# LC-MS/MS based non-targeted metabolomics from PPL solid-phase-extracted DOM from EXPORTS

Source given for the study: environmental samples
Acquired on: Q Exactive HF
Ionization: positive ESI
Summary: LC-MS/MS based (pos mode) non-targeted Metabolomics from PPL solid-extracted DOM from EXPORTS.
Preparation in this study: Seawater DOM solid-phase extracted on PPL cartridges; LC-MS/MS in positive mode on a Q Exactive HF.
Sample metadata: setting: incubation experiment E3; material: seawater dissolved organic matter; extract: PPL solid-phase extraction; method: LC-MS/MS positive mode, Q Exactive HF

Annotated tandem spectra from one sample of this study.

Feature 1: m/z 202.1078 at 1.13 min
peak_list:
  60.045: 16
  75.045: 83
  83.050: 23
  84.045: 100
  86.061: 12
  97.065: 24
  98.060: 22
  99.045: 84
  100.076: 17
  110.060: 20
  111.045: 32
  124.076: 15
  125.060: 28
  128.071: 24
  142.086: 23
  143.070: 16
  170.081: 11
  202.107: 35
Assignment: Composition C9H16NO4+; not identified further. Estimated probability 1.00.
Peak assignments: 202.107: C9H16NO4+ precursor; 170.081: C8H12NO3+ (loss of CH4O); 143.070: C7H11O3+ (loss of C2H5NO); 142.086: C7H12NO2+ (loss of C2H4O2); 128.071: C6H10NO2+ (loss of C3H6O2); 125.060: C7H9O2+ (loss of C2H7NO2); 124.076: C7H10NO+ (loss of C2H6O3); 111.045: C6H7O2+ (loss of C3H9NO2); 110.060: C6H8NO+ (loss of C3H8O3); 100.076: C5H10NO+; 99.045: C5H7O2+; 98.060: C5H8NO+; 97.065: C6H9O+; 86.061: C4H8NO+; 84.045: C4H6NO+; 83.050: C5H7O+; 75.045: C3H7O2+; 60.045: C2H6NO+

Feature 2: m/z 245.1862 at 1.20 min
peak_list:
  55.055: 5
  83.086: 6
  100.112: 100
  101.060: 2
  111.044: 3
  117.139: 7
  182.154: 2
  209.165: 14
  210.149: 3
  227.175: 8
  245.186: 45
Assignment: Likely formula C12H24N2O3 ([M+H]+, ion C12H25N2O3+). Estimated probability 0.99.
Structure candidates for C12H24N2O3 [M+H]+, most likely first: 22% 6-(6-aminohexylamino)-6-oxohexanoic acid, NCCCCCCNC(=O)CCCCC(=O)O (in silico); 78% none of these
Peak assignments: 245.186: C12H25N2O3+ precursor; 227.175: C12H23N2O2+ (loss of H2O); 209.165: C12H21N2O+ (loss of 2 H2O); 117.139: C6H17N2+; 100.112: C6H14N+; 83.086: C6H11+; 55.055: C4H7+

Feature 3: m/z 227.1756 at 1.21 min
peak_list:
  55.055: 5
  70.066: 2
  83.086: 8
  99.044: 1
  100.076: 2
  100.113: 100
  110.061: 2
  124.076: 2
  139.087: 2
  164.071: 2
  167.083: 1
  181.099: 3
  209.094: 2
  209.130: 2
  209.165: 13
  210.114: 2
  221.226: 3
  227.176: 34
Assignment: Composition C12H23N2O2+; not identified further. Estimated probability 1.00.
Peak assignments: 227.176: C12H23N2O2+ precursor; 209.165: C12H21N2O+ (loss of H2O); 100.113: C6H14N+; 83.086: C6H11+; 55.055: C4H7+

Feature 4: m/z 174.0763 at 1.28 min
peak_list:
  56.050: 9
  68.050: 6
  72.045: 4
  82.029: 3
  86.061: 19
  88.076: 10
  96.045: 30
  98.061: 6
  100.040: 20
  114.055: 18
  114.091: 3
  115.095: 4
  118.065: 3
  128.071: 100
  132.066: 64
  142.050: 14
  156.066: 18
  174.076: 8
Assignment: Likely formula C7H11NO4 ([M+H]+, ion C7H12NO4+). Estimated probability 0.98.
Peak assignments: 174.076: C7H12NO4+ precursor; 156.066: C7H10NO3+ (loss of H2O); 142.050: C6H8NO3+ (loss of CH4O); 132.066: C5H10NO3+ (loss of C2H2O); 128.071: C6H10NO2+ (loss of CH2O2); 114.055: C5H8NO2+ (loss of C2H4O2); 100.040: C4H6NO2+ (loss of C3H6O2); 98.061: C5H8NO+ (loss of C2H4O3); 96.045: C5H6NO+ (loss of C2H6O3); 88.076: C4H10NO+ (loss of C3H2O3); 86.061: C4H8NO+ (loss of C3H4O3); 72.045: C3H6NO+; 68.050: C4H6N+; 56.050: C3H6N+

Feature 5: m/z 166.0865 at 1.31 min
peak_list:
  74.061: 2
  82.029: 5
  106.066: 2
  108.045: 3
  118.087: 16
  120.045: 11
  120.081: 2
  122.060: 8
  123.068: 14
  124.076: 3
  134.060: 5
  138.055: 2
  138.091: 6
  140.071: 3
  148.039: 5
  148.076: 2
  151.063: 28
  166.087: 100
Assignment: Composition C9H12NO2+; not identified further. Estimated probability 1.00.
Peak assignments: 166.087: C9H12NO2+ precursor; 151.063: C8H9NO2+•; 148.076: C9H10NO+ (loss of H2O); 140.071: C7H10NO2+ (loss of C2H2); 138.091: C8H12NO+ (loss of CO); 138.055: C7H8NO2+ (loss of C2H4); 134.060: C8H8NO+ (loss of CH4O); 124.076: C7H10NO+ (loss of C2H2O); 123.068: C7H9NO+•; 122.060: C7H8NO+ (loss of C2H4O); 120.081: C8H10N+ (loss of CH2O2); 120.045: C7H6NO+ (loss of C2H6O); 108.045: C6H6NO+ (loss of C3H6O); 106.066: C7H8N+ (loss of C2H4O2); 82.029: C4H4NO+ (loss of C5H8O); 74.061: C3H8NO+ (loss of C6H4O)

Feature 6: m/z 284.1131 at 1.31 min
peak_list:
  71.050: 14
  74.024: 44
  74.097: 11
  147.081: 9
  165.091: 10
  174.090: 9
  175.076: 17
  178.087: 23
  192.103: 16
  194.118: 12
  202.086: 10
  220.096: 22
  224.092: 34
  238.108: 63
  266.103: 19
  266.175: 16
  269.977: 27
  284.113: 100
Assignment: Likely formula C13H17NO6 ([M+H]+, ion C13H18NO6+). Class: Carboxylic acids and derivatives. Estimated probability 0.95.
Structure candidates for C13H17NO6 [M+H]+, most likely first: 10% CC1(C)CC(=O)C(C=NC(CC(=O)O)C(=O)O)C(=O)C1; 9% CC(=CC=CC(=O)O)C1CNC(C(=O)O)C1CC(=O)O (in silico); 81% none of these
Peak assignments: 284.113: C13H18NO6+ precursor; 266.103: C13H16NO5+ (loss of H2O); 238.108: C12H16NO4+ (loss of CH2O2); 224.092: C11H14NO4+ (loss of C2H4O2); 194.118: C11H16NO2+ (loss of C2H2O4); 192.103: C11H14NO2+ (loss of C2H4O4); 178.087: C10H12NO2+; 175.076: C11H11O2+; 165.091: C10H13O2+; 147.081: C10H11O+; 74.097: C4H12N+; 74.024: C2H4NO2+; 71.050: C4H7O+

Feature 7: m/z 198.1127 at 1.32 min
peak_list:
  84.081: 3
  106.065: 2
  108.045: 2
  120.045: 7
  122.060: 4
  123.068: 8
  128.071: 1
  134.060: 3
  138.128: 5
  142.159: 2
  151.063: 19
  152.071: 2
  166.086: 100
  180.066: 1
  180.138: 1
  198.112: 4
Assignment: Likely formula C10H15NO3 ([M+H]+, ion C10H16NO3+). Estimated probability 0.97.
Peak assignments: 198.112: C10H16NO3+ precursor; 166.086: C9H12NO2+ (loss of CH4O); 151.063: C8H9NO2+•; 122.060: C7H8NO+ (loss of C3H8O2); 120.045: C7H6NO+ (loss of C3H10O2)

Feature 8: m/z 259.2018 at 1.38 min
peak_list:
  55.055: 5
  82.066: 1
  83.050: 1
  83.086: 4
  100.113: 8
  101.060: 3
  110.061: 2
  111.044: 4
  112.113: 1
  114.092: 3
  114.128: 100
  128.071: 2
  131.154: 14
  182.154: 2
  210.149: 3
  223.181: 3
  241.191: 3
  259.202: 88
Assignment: Likely formula C13H26N2O3 ([M+H]+, ion C13H27N2O3+). Class: Fatty Acyls. Estimated probability 1.00.
Structure candidates for C13H26N2O3 [M+H]+, most likely first: 17% CNCCCCCCNC(=O)CCCCC(=O)O (in silico); 83% none of these
Peak assignments: 259.202: C13H27N2O3+ precursor; 131.154: C7H19N2+; 114.128: C7H16N+; 111.044: C6H7O2+; 100.113: C6H14N+; 55.055: C4H7+

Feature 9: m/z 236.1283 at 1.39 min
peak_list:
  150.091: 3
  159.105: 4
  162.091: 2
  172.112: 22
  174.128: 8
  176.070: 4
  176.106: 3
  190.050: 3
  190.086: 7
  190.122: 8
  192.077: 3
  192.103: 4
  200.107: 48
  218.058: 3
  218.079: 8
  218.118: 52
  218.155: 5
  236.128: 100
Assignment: Likely formula C13H17NO3 ([M+H]+, ion C13H18NO3+). Estimated probability 0.91.
Structure candidates for C13H17NO3 [M+H]+, most likely first: 8% Virosine B, O=C1C=C2CC3C(O)CC2(O1)C1CCCCN31; 4% O=C1C=C2CC(O)C3CC2(O1)C1CCCCN31; 88% none of these
Peak assignments: 236.128: C13H18NO3+ precursor; 218.118: C13H16NO2+ (loss of H2O); 200.107: C13H14NO+ (loss of 2 H2O); 192.103: C11H14NO2+ (loss of C2H4O); 190.086: C11H12NO2+ (loss of C2H6O); 176.070: C10H10NO2+ (loss of C3H8O); 174.128: C12H16N+ (loss of CH2O3); 172.112: C12H14N+ (loss of CH2O2 + H2O); 150.091: C9H12NO+ (loss of C4H6O2)

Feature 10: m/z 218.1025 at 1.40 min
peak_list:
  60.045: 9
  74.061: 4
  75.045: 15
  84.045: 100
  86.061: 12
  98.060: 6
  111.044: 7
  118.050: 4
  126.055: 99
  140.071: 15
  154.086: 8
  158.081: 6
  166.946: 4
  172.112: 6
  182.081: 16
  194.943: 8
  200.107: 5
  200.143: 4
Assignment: Composition C9H16NO5+; not identified further. Estimated probability 0.99.
Structure candidates for C9H17NO6 [M+H-H2O]+, most likely first: 16% COCC1OC(O)C(NC(C)=O)C(O)C1O; 5% COC1C(CO)OC(O)C(NC(C)=O)C1O; 3% COC1C(O)C(CO)OC(O)C1NC(C)=O; 76% none of these
Peak assignments: 182.081: C9H12NO3+ (loss of 2 H2O); 158.081: C7H12NO3+ (loss of C2H4O2); 154.086: C8H12NO2+ (loss of CH2O2 + H2O); 140.071: C7H10NO2+ (loss of C2H6O3); 126.055: C6H8NO2+ (loss of C3H8O3); 118.050: C4H8NO3+; 111.044: C6H7O2+; 98.060: C5H8NO+; 86.061: C4H8NO+; 84.045: C4H6NO+; 75.045: C3H7O2+; 74.061: C3H8NO+; 60.045: C2H6NO+

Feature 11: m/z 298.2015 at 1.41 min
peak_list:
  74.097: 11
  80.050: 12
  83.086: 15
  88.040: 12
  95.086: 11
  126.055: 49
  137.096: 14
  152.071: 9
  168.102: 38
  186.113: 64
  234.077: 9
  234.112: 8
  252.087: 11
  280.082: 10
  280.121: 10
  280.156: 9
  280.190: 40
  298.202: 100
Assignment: Composition C16H28NO4+; not identified further. Estimated probability 1.00.
Peak assignments: 298.202: C16H28NO4+ precursor; 186.113: C9H16NO3+; 168.102: C9H14NO2+; 152.071: C8H10NO2+; 137.096: C9H13O+; 126.055: C6H8NO2+; 95.086: C7H11+; 88.040: C3H6NO2+; 83.086: C6H11+; 80.050: C5H6N+; 74.097: C4H12N+

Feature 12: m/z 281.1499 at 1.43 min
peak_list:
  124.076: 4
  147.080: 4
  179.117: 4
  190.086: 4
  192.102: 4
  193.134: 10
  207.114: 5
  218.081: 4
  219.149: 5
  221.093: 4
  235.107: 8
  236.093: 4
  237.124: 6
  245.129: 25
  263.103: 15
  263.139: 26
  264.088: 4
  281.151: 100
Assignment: Composition C14H21N2O4+; not identified further. Estimated probability 0.97.
Peak assignments: 281.151: C14H21N2O4+ precursor; 263.139: C14H19N2O3+ (loss of H2O); 245.129: C14H17N2O2+ (loss of 2 H2O); 237.124: C12H17N2O3+ (loss of C2H4O); 236.093: C12H14NO4+ (loss of C2H7N); 221.093: C11H13N2O3+ (loss of C3H8O); 219.149: C13H19N2O+ (loss of CH2O3); 207.114: C11H15N2O2+ (loss of C3H6O2); 193.134: C11H17N2O+ (loss of C3H4O3); 192.102: C11H14NO2+ (loss of C3H7NO2); 147.080: C10H11O+; 124.076: C7H10NO+

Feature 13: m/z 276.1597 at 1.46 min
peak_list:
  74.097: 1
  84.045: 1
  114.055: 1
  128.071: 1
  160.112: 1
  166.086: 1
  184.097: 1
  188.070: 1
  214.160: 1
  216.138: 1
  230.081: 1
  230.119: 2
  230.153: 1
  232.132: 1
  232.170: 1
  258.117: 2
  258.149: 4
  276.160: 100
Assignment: Composition C16H22NO3+; not identified further. Estimated probability 0.97.
Structure candidates for C16H21NO3 [M+H]+, most likely first: 8% Annotine, CC12CC34C5CCCN3CC=CC4(O)C1CC5OC2=O; 4% 2-[[(E)-hept-2-enoyl]amino]-3-phenylpropanoic acid, CCCCC=CC(=O)NC(Cc1ccccc1)C(=O)O; 88% none of these
Peak assignments: 276.160: C16H22NO3+ precursor; 258.149: C16H20NO2+ (loss of H2O); 232.170: C15H22NO+ (loss of CO2); 230.119: C14H16NO2+ (loss of C2H6O); 216.138: C14H18NO+ (loss of C2H4O2); 214.160: C15H20N+ (loss of CH2O3); 184.097: C9H14NO3+ (loss of C7H8); 166.086: C9H12NO2+; 160.112: C11H14N+; 128.071: C6H10NO2+; 114.055: C5H8NO2+; 84.045: C4H6NO+; 74.097: C4H12N+

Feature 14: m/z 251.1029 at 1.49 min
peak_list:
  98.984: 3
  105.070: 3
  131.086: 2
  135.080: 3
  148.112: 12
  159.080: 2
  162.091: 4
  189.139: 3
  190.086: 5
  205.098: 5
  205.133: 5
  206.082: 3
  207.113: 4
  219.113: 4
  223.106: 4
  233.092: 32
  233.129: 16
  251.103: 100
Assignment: Composition C12H15N2O4+; not identified further. Estimated probability 0.98.
Peak assignments: 251.103: C12H15N2O4+ precursor; 233.092: C12H13N2O3+ (loss of H2O); 207.113: C11H15N2O2+ (loss of CO2); 206.082: C11H12NO3+ (loss of CH3NO); 205.098: C11H13N2O2+ (loss of CH2O2); 190.086: C11H12NO2+ (loss of CH3NO2); 162.091: C10H12NO+ (loss of C2H3NO3); 148.112: C10H14N+; 135.080: C9H11O+; 131.086: C10H11+; 105.070: C8H9+

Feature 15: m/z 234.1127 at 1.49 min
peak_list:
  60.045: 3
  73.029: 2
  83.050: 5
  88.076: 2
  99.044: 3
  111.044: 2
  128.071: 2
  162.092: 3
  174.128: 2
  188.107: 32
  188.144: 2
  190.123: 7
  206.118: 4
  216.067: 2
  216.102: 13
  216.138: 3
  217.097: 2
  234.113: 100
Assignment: Composition C13H16NO3+; not identified further. Estimated probability 1.00.
Peak assignments: 234.113: C13H16NO3+ precursor; 206.118: C12H16NO2+ (loss of CO); 190.123: C12H16NO+ (loss of CO2); 188.107: C12H14NO+ (loss of CH2O2); 162.092: C10H12NO+ (loss of C3H4O2); 128.071: C6H10NO2+; 111.044: C6H7O2+; 99.044: C5H7O2+; 88.076: C4H10NO+; 83.050: C5H7O+; 73.029: C3H5O2+; 60.045: C2H6NO+

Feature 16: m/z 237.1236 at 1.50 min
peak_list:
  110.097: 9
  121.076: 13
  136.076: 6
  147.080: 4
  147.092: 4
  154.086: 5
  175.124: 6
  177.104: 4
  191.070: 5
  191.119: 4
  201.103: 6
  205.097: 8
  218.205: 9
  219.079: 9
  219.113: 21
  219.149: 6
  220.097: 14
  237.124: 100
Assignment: Composition C12H17N2O3+; not identified further. Estimated probability 0.99.
Peak assignments: 237.124: C12H17N2O3+ precursor; 220.097: C12H14NO3+ (loss of NH3); 219.113: C12H15N2O2+ (loss of H2O); 205.097: C11H13N2O2+ (loss of CH4O); 201.103: C12H13N2O+ (loss of 2 H2O); 191.119: C11H15N2O+ (loss of CH2O2); 177.104: C10H13N2O+ (loss of C2H4O2); 175.124: C11H15N2+ (loss of CH2O3); 154.086: C8H12NO2+ (loss of C4H5NO); 147.092: C9H11N2+ (loss of C3H6O3); 147.080: C10H11O+ (loss of C2H6N2O2); 136.076: C8H10NO+; 121.076: C7H9N2+; 110.097: C7H12N+

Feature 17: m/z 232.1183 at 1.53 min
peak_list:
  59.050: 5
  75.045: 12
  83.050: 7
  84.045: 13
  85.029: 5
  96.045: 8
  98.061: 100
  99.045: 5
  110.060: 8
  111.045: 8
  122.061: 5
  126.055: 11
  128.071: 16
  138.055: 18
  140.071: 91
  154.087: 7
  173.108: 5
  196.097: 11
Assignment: Composition C10H18NO5+; not identified further. Estimated probability 0.99.
Peak assignments: 196.097: C10H14NO3+ (loss of 2 H2O); 154.087: C8H12NO2+ (loss of C2H6O3); 140.071: C7H10NO2+ (loss of C3H8O3); 138.055: C7H8NO2+ (loss of C3H10O3); 128.071: C6H10NO2+; 126.055: C6H8NO2+; 122.061: C7H8NO+; 111.045: C6H7O2+; 110.060: C6H8NO+; 99.045: C5H7O2+; 98.061: C5H8NO+; 96.045: C5H6NO+; 85.029: C4H5O2+; 84.045: C4H6NO+; 83.050: C5H7O+; 75.045: C3H7O2+; 59.050: C3H7O+

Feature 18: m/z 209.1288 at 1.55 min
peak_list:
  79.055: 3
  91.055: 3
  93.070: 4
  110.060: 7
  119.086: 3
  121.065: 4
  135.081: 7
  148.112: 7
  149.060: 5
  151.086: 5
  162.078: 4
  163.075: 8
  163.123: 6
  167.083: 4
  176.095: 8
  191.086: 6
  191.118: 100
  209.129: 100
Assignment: Composition C11H17N2O2+; not identified further. Estimated probability 0.99.
Peak assignments: 209.129: C11H17N2O2+ precursor; 191.118: C11H15N2O+ (loss of H2O); 163.123: C10H15N2+ (loss of CH2O2); 151.086: C8H11N2O+ (loss of C3H6O); 149.060: C9H9O2+ (loss of C2H8N2); 148.112: C10H14N+ (loss of CH3NO2); 135.081: C9H11O+ (loss of C2H6N2O); 121.065: C8H9O+ (loss of C3H8N2O); 110.060: C6H8NO+ (loss of C5H9NO); 93.070: C7H9+

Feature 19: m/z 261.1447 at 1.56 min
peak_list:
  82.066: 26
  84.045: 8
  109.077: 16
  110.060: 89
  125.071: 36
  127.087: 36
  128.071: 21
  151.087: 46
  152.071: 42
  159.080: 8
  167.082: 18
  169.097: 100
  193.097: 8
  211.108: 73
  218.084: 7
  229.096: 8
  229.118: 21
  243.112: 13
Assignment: Likely formula C11H20N2O5 ([M+H]+, ion C11H21N2O5+). Class: Organooxygen compounds. Estimated probability 0.99.
Peak assignments: 243.112: C11H17NO5+•; 229.118: C10H17N2O4+ (loss of CH4O); 211.108: C10H15N2O3+ (loss of CH6O2); 169.097: C8H13N2O2+ (loss of C3H8O3); 167.082: C8H11N2O2+ (loss of C3H10O3); 152.071: C8H10NO2+; 151.087: C8H11N2O+; 128.071: C6H10NO2+; 127.087: C6H11N2O+; 125.071: C6H9N2O+; 110.060: C6H8NO+; 109.077: C6H9N2+; 84.045: C4H6NO+; 82.066: C5H8N+

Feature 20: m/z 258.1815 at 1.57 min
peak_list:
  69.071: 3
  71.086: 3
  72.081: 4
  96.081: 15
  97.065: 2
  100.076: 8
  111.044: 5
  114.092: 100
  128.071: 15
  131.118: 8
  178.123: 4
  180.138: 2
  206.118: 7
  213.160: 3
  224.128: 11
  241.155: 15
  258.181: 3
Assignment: Composition C12H24N3O3+; not identified further. Class: Fatty Acyls. Estimated probability 1.00.
Peak assignments: 258.181: C12H24N3O3+ precursor; 241.155: C12H21N2O3+ (loss of NH3); 131.118: C6H15N2O+; 128.071: C6H10NO2+; 114.092: C6H12NO+; 111.044: C6H7O2+; 100.076: C5H10NO+; 96.081: C6H10N+; 72.081: C4H10N+

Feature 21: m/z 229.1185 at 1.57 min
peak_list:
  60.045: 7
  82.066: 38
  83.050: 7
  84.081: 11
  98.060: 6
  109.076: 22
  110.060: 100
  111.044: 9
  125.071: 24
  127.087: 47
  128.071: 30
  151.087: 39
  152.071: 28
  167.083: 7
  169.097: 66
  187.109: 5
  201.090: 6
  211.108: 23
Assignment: Composition C10H17N2O4+; not identified further. Estimated probability 1.00.
Peak assignments: 211.108: C10H15N2O3+ (loss of H2O); 187.109: C8H15N2O3+ (loss of C2H2O); 169.097: C8H13N2O2+ (loss of C2H4O2); 167.083: C8H11N2O2+ (loss of C2H6O2); 152.071: C8H10NO2+ (loss of C2H7NO2); 151.087: C8H11N2O+ (loss of C2H6O3); 128.071: C6H10NO2+; 127.087: C6H11N2O+; 125.071: C6H9N2O+; 111.044: C6H7O2+; 110.060: C6H8NO+; 109.076: C6H9N2+; 98.060: C5H8NO+; 84.081: C5H10N+; 83.050: C5H7O+; 82.066: C5H8N+; 60.045: C2H6NO+

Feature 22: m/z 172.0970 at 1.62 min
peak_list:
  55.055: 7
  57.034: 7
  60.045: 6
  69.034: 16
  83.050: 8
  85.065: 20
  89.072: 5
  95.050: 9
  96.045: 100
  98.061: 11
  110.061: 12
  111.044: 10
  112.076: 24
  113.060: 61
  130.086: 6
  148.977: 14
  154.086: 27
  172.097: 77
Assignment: Composition C8H14NO3+; not identified further. Estimated probability 0.99.
Peak assignments: 172.097: C8H14NO3+ precursor; 154.086: C8H12NO2+ (loss of H2O); 130.086: C6H12NO2+ (loss of C2H2O); 113.060: C6H9O2+ (loss of C2H5NO); 112.076: C6H10NO+ (loss of C2H4O2); 111.044: C6H7O2+ (loss of C2H7NO); 110.061: C6H8NO+ (loss of C2H6O2); 98.061: C5H8NO+ (loss of C3H6O2); 96.045: C5H6NO+ (loss of C3H8O2); 95.050: C6H7O+ (loss of C2H7NO2); 85.065: C5H9O+ (loss of C3H5NO2); 83.050: C5H7O+ (loss of C3H7NO2); 69.034: C4H5O+; 60.045: C2H6NO+; 57.034: C3H5O+; 55.055: C4H7+

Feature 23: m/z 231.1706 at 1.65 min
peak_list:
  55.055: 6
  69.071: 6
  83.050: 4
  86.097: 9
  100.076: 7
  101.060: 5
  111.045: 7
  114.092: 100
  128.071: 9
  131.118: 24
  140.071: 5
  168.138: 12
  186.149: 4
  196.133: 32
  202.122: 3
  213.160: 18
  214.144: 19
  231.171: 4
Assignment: Composition C11H23N2O3+; not identified further. Estimated probability 1.00.
Peak assignments: 231.171: C11H23N2O3+ precursor; 214.144: C11H20NO3+ (loss of NH3); 213.160: C11H21N2O2+ (loss of H2O); 196.133: C11H18NO2+ (loss of H2O + NH3); 168.138: C10H18NO+ (loss of CH5NO2); 131.118: C6H15N2O+; 128.071: C6H10NO2+; 114.092: C6H12NO+; 111.045: C6H7O2+; 101.060: C5H9O2+; 100.076: C5H10NO+; 86.097: C5H12N+; 83.050: C5H7O+; 69.071: C5H9+; 55.055: C4H7+

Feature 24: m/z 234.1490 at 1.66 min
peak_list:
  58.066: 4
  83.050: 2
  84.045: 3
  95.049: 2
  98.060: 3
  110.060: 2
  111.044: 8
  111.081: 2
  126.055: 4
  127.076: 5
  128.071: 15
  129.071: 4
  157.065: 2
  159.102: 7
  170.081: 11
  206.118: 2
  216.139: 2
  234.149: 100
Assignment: Composition C14H20NO2+; not identified further. Estimated probability 0.94.
Peak assignments: 234.149: C14H20NO2+ precursor; 216.139: C14H18NO+ (loss of H2O); 206.118: C12H16NO2+ (loss of C2H4); 157.065: C11H9O+ (loss of C3H11NO); 129.071: C10H9+; 128.071: C6H10NO2+; 127.076: C7H11O2+; 126.055: C6H8NO2+; 111.081: C7H11O+; 111.044: C6H7O2+; 110.060: C6H8NO+; 98.060: C5H8NO+; 95.049: C6H7O+; 84.045: C4H6NO+; 83.050: C5H7O+; 58.066: C3H8N+

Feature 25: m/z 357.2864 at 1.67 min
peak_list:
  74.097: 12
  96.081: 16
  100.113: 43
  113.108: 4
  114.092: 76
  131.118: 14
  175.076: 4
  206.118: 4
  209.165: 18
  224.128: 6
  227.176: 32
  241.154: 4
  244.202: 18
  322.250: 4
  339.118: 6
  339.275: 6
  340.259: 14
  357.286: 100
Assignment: Likely formula C18H36N4O3 ([M+H]+, ion C18H37N4O3+). Estimated probability 0.94.
Peak assignments: 357.286: C18H37N4O3+ precursor; 322.250: C18H32N3O2+ (loss of H2O + NH3); 244.202: C12H26N3O2+; 227.176: C12H23N2O2+; 209.165: C12H21N2O+; 175.076: C11H11O2+; 131.118: C6H15N2O+; 114.092: C6H12NO+; 113.108: C6H13N2+; 100.113: C6H14N+; 96.081: C6H10N+; 74.097: C4H12N+

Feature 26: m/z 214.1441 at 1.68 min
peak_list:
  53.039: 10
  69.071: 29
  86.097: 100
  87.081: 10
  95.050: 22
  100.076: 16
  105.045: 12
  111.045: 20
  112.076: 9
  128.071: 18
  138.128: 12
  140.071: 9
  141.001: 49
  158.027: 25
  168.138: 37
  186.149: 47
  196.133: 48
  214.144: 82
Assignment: Composition C11H20NO3+; not identified further. Estimated probability 1.00.
Peak assignments: 214.144: C11H20NO3+ precursor; 196.133: C11H18NO2+ (loss of H2O); 186.149: C10H20NO2+ (loss of CO); 168.138: C10H18NO+ (loss of CH2O2); 140.071: C7H10NO2+ (loss of C4H10O); 138.128: C9H16N+ (loss of C2H4O3); 128.071: C6H10NO2+ (loss of C5H10O); 112.076: C6H10NO+; 111.045: C6H7O2+; 100.076: C5H10NO+; 95.050: C6H7O+; 87.081: C5H11O+; 86.097: C5H12N+; 69.071: C5H9+; 53.039: C4H5+

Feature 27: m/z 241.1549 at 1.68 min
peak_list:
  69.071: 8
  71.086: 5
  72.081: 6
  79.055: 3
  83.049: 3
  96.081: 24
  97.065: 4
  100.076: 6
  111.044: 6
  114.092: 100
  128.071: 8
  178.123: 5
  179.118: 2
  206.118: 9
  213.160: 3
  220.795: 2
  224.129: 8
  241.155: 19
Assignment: Composition C12H21N2O3+; not identified further. Estimated probability 1.00.
Peak assignments: 241.155: C12H21N2O3+ precursor; 224.129: C12H18NO3+ (loss of NH3); 206.118: C12H16NO2+ (loss of H2O + NH3); 178.123: C11H16NO+ (loss of CH5NO2); 128.071: C6H10NO2+; 114.092: C6H12NO+; 111.044: C6H7O2+; 100.076: C5H10NO+; 97.065: C6H9O+; 96.081: C6H10N+; 72.081: C4H10N+; 71.086: C5H11+; 69.071: C5H9+

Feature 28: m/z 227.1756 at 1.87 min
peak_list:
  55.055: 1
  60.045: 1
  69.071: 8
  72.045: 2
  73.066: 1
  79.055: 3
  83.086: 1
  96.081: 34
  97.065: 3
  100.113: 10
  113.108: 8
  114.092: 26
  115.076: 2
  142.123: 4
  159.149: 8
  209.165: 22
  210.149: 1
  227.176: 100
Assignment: Composition C12H23N2O2+; not identified further. Estimated probability 0.99.
Peak assignments: 227.176: C12H23N2O2+ precursor; 209.165: C12H21N2O+ (loss of H2O); 159.149: C8H19N2O+ (loss of C4H4O); 142.123: C8H16NO+ (loss of C4H7NO); 115.076: C6H11O2+; 114.092: C6H12NO+; 113.108: C6H13N2+; 100.113: C6H14N+; 97.065: C6H9O+; 96.081: C6H10N+; 79.055: C6H7+; 72.045: C3H6NO+; 69.071: C5H9+

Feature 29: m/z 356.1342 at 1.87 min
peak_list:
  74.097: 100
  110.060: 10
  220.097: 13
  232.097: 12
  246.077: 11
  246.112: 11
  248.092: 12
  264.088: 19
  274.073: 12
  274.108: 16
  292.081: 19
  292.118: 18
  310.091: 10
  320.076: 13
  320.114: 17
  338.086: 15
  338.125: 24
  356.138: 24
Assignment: Composition C16H22NO8+; not identified further. Estimated probability 0.97.
Peak assignments: 356.138: C16H22NO8+ precursor; 338.125: C16H20NO7+ (loss of H2O); 320.114: C16H18NO6+ (loss of 2 H2O); 292.118: C15H18NO5+ (loss of CH2O2 + H2O); 274.108: C15H16NO4+ (loss of CH6O4); 264.088: C13H14NO5+ (loss of C3H8O3); 248.092: C13H14NO4+; 246.077: C13H12NO4+; 232.097: C13H14NO3+; 220.097: C12H14NO3+; 110.060: C6H8NO+; 74.097: C4H12N+
